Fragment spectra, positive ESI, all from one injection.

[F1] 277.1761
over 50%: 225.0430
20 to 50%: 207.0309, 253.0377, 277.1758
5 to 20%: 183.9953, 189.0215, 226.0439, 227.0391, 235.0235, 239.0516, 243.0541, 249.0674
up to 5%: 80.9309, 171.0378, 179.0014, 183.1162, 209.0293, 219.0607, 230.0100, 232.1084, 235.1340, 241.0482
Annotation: Unassigned. RT = 3.7 min

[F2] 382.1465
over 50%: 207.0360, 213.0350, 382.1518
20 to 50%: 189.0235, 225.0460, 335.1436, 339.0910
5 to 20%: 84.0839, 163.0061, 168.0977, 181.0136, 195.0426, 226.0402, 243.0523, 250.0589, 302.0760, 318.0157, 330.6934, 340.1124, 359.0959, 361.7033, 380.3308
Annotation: Not annotated. RT = 4.0 min

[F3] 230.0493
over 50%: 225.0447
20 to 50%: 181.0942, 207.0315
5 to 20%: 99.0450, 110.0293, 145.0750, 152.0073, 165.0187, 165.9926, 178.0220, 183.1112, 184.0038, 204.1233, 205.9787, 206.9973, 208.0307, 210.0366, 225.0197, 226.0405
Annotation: Unknown. RT = 4.4 min

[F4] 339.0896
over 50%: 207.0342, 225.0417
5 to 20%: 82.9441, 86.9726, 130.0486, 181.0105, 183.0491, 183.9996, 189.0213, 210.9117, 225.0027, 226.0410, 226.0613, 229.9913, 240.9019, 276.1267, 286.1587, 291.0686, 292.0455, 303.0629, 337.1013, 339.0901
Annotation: No annotation. RT = 5.0 min

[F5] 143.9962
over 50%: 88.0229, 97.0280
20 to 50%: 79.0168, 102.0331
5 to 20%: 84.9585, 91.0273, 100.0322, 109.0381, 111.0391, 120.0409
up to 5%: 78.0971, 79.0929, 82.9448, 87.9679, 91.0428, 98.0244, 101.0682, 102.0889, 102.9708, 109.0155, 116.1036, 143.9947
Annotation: No annotation. RT = 5.1 min

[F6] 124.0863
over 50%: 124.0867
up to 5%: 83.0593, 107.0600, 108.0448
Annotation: The ion is C6H10N3+. RT = 7.7 min.
Annotated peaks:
83.0593 C4H7N2+ loss of C2H3N
107.0600 C6H7N2+ loss of NH3
124.0867 C6H10N3+ (precursor)

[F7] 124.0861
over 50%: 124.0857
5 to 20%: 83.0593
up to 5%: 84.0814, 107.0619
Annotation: The ion is C6H10N3+. RT = 7.8 min.
Annotated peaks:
83.0593 C4H7N2+ loss of C2H3N
84.0814 C5H10N+ loss of CN2
124.0857 C6H10N3+ (precursor)

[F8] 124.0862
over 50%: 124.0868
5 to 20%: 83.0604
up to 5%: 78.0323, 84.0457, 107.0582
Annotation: The ion is C6H10N3+. Class: Diazines. RT = 8.1 min.
Annotated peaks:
83.0604 C4H7N2+ loss of C2H3N
124.0868 C6H10N3+ (precursor)

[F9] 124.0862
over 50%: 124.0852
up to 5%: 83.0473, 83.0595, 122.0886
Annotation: The ion is C6H10N3+. RT = 8.5 min.
Annotated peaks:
83.0595 C4H7N2+ loss of C2H3N
124.0852 C6H10N3+ (precursor)

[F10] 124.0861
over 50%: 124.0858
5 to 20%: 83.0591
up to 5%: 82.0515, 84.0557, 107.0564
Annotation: The ion is C6H10N3+. RT = 8.5 min.
Annotated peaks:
83.0591 C4H7N2+ loss of C2H3N
84.0557 C3H6N3+ loss of C3H4
124.0858 C6H10N3+ (precursor)

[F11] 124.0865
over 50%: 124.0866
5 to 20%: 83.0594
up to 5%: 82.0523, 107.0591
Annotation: The ion is C6H10N3+. RT = 8.7 min.
Annotated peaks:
83.0594 C4H7N2+ loss of C2H3N
107.0591 C6H7N2+ loss of NH3
124.0866 C6H10N3+ (precursor)

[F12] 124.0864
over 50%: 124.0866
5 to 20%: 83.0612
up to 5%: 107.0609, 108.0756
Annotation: The ion is C6H10N3+. RT = 8.8 min.
Annotated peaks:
83.0612 C4H7N2+ loss of C2H3N
107.0609 C6H7N2+ loss of NH3
124.0866 C6H10N3+ (precursor)

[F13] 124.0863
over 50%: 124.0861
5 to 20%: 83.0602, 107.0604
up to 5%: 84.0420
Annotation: The ion is C6H10N3+. Class: Diazines. RT = 9.6 min.
Annotated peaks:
83.0602 C4H7N2+ loss of C2H3N
107.0604 C6H7N2+ loss of NH3
124.0861 C6H10N3+ (precursor)

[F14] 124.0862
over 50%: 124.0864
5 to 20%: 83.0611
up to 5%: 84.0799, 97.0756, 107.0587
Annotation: The ion is C6H10N3+. RT = 9.8 min.
Annotated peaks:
83.0611 C4H7N2+ loss of C2H3N
84.0799 C5H10N+ loss of CN2
97.0756 C5H9N2+ loss of HCN
124.0864 C6H10N3+ (precursor)

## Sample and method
Source given for the study: Homo sapiens
Instrument: maXis
Preparation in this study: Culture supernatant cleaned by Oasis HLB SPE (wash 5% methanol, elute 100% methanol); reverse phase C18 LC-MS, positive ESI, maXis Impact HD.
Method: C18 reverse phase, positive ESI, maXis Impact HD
Strain: Peptostreptococcus sp. CC14N
Setting: anaerobic
Material: culture supernatant
Extract: SPE, 100% methanol elution
Medium: tryptic soy broth
Dataset: HMP cultures full set
